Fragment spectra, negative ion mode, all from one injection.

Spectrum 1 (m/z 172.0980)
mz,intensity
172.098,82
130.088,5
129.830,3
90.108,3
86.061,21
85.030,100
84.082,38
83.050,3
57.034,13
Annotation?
Ion formula C8H14NO3-; adduct and structure open. Retention time: 1349 s. Energy setting: 37.
Annotated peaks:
m/z 172.098 C8H14NO3- (precursor)
m/z 130.088 C6H12NO2-
m/z 86.061 C4H8NO-
m/z 85.030 C4H5O2-
m/z 84.082 C5H10N-
m/z 57.034 C3H5O-

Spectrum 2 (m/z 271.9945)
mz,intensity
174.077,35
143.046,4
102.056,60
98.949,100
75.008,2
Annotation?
No confident match or formula. Retention time: 1359 s. Energy setting: 37.

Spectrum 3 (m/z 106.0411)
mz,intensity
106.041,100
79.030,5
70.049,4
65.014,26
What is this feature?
Ion formula C5H4N3-; adduct and structure open. Retention time: 1363 s. Energy setting: 37.
Annotated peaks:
m/z 106.041 C5H4N3- (precursor)
m/z 79.030 C4H3N2-
m/z 65.014 C3HN2-

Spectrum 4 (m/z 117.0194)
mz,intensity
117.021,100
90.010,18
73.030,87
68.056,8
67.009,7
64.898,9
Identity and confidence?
Likely formula C4H6O4 ([M-H]-, ion C4H5O4-). Retention time: 1367 s. Energy setting: 37.
Annotated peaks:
m/z 117.021 C4H5O4- (precursor)
m/z 73.030 C3H5O2-
Structure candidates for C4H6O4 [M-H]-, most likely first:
Succinic acid, O=C(O)CCC(=O)O, p=36%
2-(2-hydroxyoxiran-2-yl)acetic acid, O=C(O)CC1(O)CO1, p=7%
CC(O)C(=O)C(=O)O, p=5%
something else, p=52%

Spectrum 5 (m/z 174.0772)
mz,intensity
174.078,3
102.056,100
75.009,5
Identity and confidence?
Likely formula C7H13NO4 ([M-H]-, ion C7H12NO4-). Likely class: Carboxylic acids and derivatives. Retention time: 1369 s. Energy setting: 37.
Annotated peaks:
m/z 174.078 C7H12NO4- (precursor)
m/z 102.056 C4H8NO2-
m/z 75.009 C2H3O3-

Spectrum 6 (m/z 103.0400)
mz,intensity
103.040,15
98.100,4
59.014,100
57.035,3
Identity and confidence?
Ion formula C4H7O3-; adduct and structure open. Retention time: 1372 s. Energy setting: 37.
Annotated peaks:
m/z 103.040 C4H7O3- (precursor)
m/z 59.014 C2H3O2-

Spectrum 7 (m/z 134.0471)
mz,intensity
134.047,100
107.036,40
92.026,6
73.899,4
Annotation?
Ion formula C5H4N5-; adduct and structure open. Retention time: 1373 s. Energy setting: 37.
Annotated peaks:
m/z 134.047 C5H4N5- (precursor)
m/z 107.036 C4H3N4-
m/z 92.026 C4H2N3-

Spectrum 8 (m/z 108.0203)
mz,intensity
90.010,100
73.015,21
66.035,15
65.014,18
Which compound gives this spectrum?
Likely formula C4H3N3O ([M-H]-, ion C4H2N3O-). Retention time: 1383 s. Energy setting: 37.
Annotated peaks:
m/z 90.010 C4N3-
m/z 65.014 C3HN2-
Structure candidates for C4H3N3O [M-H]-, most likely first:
2-[amino(hydroxy)methylidene]propanedinitrile, N#CC(C#N)=C(N)O, p=20%
N#CCC(C#N)=NO (in silico), p=11%
2-[(hydroxyamino)methylidene]propanedinitrile, N#CC(C#N)=CNO, p=7%
something else, p=62%

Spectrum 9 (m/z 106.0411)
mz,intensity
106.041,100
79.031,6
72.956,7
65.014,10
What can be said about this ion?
Ion formula C5H4N3-; adduct and structure open. Retention time: 1388 s. Energy setting: 37.
Annotated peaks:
m/z 106.041 C5H4N3- (precursor)
m/z 79.031 C4H3N2-
m/z 65.014 C3HN2-

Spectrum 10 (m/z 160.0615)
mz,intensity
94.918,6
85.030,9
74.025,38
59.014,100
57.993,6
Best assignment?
Ion formula C6H10NO4-; adduct and structure open. Retention time: 1391 s. Energy setting: 37.
Annotated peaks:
m/z 85.030 C4H5O2-
m/z 74.025 C2H4NO2-
m/z 59.014 C2H3O2-
m/z 57.993 CNO2-

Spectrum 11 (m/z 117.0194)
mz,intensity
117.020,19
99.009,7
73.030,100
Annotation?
Likely formula C4H6O4 ([M-H]-, ion C4H5O4-). Retention time: 1393 s. Energy setting: 37.
Annotated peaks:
m/z 117.020 C4H5O4- (precursor)
m/z 99.009 C4H3O3-
m/z 73.030 C3H5O2-
Structure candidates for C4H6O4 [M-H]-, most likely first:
Succinic acid, O=C(O)CCC(=O)O, p=48%
3-Methoxy-3-oxopropanoic acid, COC(=O)CC(=O)O, p=4%
something else, p=48%

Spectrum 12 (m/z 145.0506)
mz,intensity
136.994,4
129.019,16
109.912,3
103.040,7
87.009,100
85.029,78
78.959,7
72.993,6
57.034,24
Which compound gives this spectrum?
Ion formula C6H9O4-; adduct and structure open. Retention time: 1394 s. Energy setting: 37.
Annotated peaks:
m/z 129.019 C5H5O4-
m/z 103.040 C4H7O3-
m/z 87.009 C3H3O3-
m/z 85.029 C4H5O2-
m/z 72.993 C2HO3-
m/z 57.034 C3H5O-

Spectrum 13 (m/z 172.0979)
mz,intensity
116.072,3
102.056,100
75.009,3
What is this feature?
Likely formula C8H15NO3 ([M-H]-, ion C8H14NO3-). Retention time: 1394 s. Energy setting: 37.
Annotated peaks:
m/z 102.056 C4H8NO2-

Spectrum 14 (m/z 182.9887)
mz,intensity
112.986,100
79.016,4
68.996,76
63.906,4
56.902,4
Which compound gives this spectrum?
Ion formula C3HF6O2-; adduct and structure open. Retention time: 1403 s. Energy setting: 37.
Annotated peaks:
m/z 112.986 C2F3O2-
m/z 68.996 CF3-

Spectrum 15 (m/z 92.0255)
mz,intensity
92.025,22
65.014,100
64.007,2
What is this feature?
Likely formula C4H3N3 ([M-H]-, ion C4H2N3-). Retention time: 1416 s. Energy setting: 37.
Annotated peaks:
m/z 92.025 C4H2N3- (precursor)
m/z 65.014 C3HN2-
Structure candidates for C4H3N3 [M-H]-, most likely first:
2-(aminomethylidene)propanedinitrile, N#CC(C#N)=CN, p=47%
2-aminobut-2-enedinitrile, N#CC=C(N)C#N, p=5%
1H-pyrazole-4-carbonitrile, N#Cc1cn[nH]c1, p=4%
something else, p=44%

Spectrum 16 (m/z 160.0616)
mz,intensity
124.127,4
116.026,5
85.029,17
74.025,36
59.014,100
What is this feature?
Ion formula C6H10NO4-; adduct and structure open. Retention time: 1416 s. Energy setting: 37.
Annotated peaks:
m/z 85.029 C4H5O2-
m/z 74.025 C2H4NO2-
m/z 59.014 C2H3O2-

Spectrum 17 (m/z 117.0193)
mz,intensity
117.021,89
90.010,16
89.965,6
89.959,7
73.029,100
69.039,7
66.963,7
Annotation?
Ion formula C4H5O4-; adduct and structure open. Retention time: 1417 s. Energy setting: 37.
Annotated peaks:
m/z 73.029 C3H5O2-

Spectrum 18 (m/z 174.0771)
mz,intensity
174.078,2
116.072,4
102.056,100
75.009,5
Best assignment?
Likely formula C7H13NO4 ([M-H]-, ion C7H12NO4-). Retention time: 1419 s. Energy setting: 37.
Annotated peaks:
m/z 174.078 C7H12NO4- (precursor)
m/z 102.056 C4H8NO2-
m/z 75.009 C2H3O3-

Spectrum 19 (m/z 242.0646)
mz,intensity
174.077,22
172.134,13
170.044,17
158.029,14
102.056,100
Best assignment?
Likely formula C7H13NO4 ([M-H+HCOONa]-, ion C8H13NNaO6-). This ion alone may not settle the call. Retention time: 1419 s. Energy setting: 37.
Annotated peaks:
m/z 174.077 C7H12NO4-
m/z 170.044 C5H9NNaO4-
m/z 102.056 C4H8NO2-

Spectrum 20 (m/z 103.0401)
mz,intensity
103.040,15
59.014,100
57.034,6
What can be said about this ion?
Ion formula C4H7O3-; adduct and structure open. Retention time: 1422 s. Energy setting: 37.
Annotated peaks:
m/z 103.040 C4H7O3- (precursor)
m/z 59.014 C2H3O2-
m/z 57.034 C3H5O-

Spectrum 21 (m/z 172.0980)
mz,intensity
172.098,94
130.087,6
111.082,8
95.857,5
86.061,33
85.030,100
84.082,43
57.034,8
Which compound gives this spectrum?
Ion formula C8H14NO3-; adduct and structure open. Retention time: 1424 s. Energy setting: 37.
Annotated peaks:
m/z 172.098 C8H14NO3- (precursor)
m/z 130.087 C6H12NO2-
m/z 111.082 C7H11O-
m/z 86.061 C4H8NO-
m/z 85.030 C4H5O2-
m/z 84.082 C5H10N-
m/z 57.034 C3H5O-

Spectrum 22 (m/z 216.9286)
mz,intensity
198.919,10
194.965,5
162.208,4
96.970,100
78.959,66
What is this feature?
Unassigned. Retention time: 1426 s. Energy setting: 37.

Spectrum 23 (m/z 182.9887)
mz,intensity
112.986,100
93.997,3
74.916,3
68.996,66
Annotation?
Ion formula C3HF6O2-; adduct and structure open. Retention time: 1428 s. Energy setting: 37.
Annotated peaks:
m/z 112.986 C2F3O2-
m/z 68.996 CF3-

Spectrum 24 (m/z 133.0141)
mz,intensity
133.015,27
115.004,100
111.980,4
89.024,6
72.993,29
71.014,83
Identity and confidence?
Ion formula C4H5O5-; adduct and structure open. Likely class: Hydroxy acids and derivatives. Retention time: 1430 s. Energy setting: 37.
Annotated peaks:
m/z 133.015 C4H5O5- (precursor)
m/z 115.004 C4H3O4-
m/z 89.024 C3H5O3-
m/z 72.993 C2HO3-
m/z 71.014 C3H3O2-

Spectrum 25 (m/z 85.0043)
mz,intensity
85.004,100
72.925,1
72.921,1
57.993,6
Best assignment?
Likely formula C2H2N2O2 ([M-H]-, ion C2HN2O2-). Retention time: 1437 s. Energy setting: 37.
Annotated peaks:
m/z 85.004 C2HN2O2- (precursor)
m/z 57.993 CNO2-
Structure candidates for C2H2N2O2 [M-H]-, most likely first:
1-cyano-N-hydroxyformamide, N#CC(=O)NO, p=28%
something else, p=72%

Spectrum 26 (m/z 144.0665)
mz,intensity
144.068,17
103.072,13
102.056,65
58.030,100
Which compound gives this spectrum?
Likely formula C6H11NO3 ([M-H]-, ion C6H10NO3-). Retention time: 1440 s. Energy setting: 37.
Annotated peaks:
m/z 144.068 C6H10NO3- (precursor)
m/z 102.056 C4H8NO2-
m/z 58.030 C2H4NO-
Structure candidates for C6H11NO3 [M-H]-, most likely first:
4-acetamidobutanoate, CC(=O)NCCCC(=O)O, p=41%
2-acetamidobutanoic acid, CCC(NC(C)=O)C(=O)O, p=18%
something else, p=41%

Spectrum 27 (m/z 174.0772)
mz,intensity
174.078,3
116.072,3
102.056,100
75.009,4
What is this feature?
Likely formula C7H13NO4 ([M-H]-, ion C7H12NO4-). Retention time: 1443 s. Energy setting: 37.
Annotated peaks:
m/z 174.078 C7H12NO4- (precursor)
m/z 102.056 C4H8NO2-
m/z 75.009 C2H3O3-

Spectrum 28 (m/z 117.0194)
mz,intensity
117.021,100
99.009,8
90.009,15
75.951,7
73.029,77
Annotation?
Ion formula C4H5O4-; adduct and structure open. Retention time: 1443 s. Energy setting: 37.
Annotated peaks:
m/z 117.021 C4H5O4- (precursor)
m/z 99.009 C4H3O3-
m/z 73.029 C3H5O2-

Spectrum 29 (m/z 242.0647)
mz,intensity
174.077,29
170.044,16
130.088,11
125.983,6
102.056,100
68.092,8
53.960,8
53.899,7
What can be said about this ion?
Likely formula C7H13NO4 ([M-H+HCOONa]-, ion C8H13NNaO6-). This ion alone may not settle the call. Retention time: 1444 s. Energy setting: 37.
Annotated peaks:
m/z 174.077 C7H12NO4-
m/z 170.044 C5H9NNaO4-
m/z 130.088 C6H12NO2-
m/z 125.983 C4NO4-
m/z 102.056 C4H8NO2-

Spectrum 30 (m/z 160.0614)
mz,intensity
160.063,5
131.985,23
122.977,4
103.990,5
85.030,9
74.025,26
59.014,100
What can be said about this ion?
Ion formula C6H10NO4-; adduct and structure open. Retention time: 1445 s. Energy setting: 37.
Annotated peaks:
m/z 160.063 C6H10NO4- (precursor)
m/z 85.030 C4H5O2-
m/z 74.025 C2H4NO2-
m/z 59.014 C2H3O2-

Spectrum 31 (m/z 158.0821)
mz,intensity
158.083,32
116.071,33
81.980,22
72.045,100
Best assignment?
Likely formula C7H13NO3 ([M-H]-, ion C7H12NO3-). Retention time: 1445 s. Energy setting: 37.
Annotated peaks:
m/z 158.083 C7H12NO3- (precursor)
m/z 116.071 C5H10NO2-
m/z 72.045 C3H6NO-

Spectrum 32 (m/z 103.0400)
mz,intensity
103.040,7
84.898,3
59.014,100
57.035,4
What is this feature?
Ion formula C4H7O3-; adduct and structure open. Retention time: 1447 s. Energy setting: 37.
Annotated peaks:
m/z 103.040 C4H7O3- (precursor)
m/z 59.014 C2H3O2-
m/z 57.035 C3H5O-

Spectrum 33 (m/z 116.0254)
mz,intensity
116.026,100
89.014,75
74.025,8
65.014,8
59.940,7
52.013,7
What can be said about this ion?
Likely formula C6H3N3 ([M-H]-, ion C6H2N3-). Retention time: 1448 s. Energy setting: 37.
Structure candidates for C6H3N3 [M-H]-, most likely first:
prop-1-ene-1,1,3-tricarbonitrile, N#CCC=C(C#N)C#N, p=10%
1H-pyrrole-3,4-dicarbonitrile, N#Cc1c[nH]cc1C#N, p=4%
1H-pyrrole-2,3-dicarbonitrile, N#Cc1cc[nH]c1C#N, p=3%
something else, p=83%

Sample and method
Organism or sample type: Mus musculus
Mass spectrometer: Thermo Q Exactive Plus Orbitrap
Treatment: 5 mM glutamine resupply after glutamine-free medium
Genotype: GLS2 knockout
Material: primary hepatocytes
Time: 60 min after glutamine
Sample: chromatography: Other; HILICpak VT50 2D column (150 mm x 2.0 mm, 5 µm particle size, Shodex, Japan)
Study: GLS2KO vs WT mouse hepatocytes
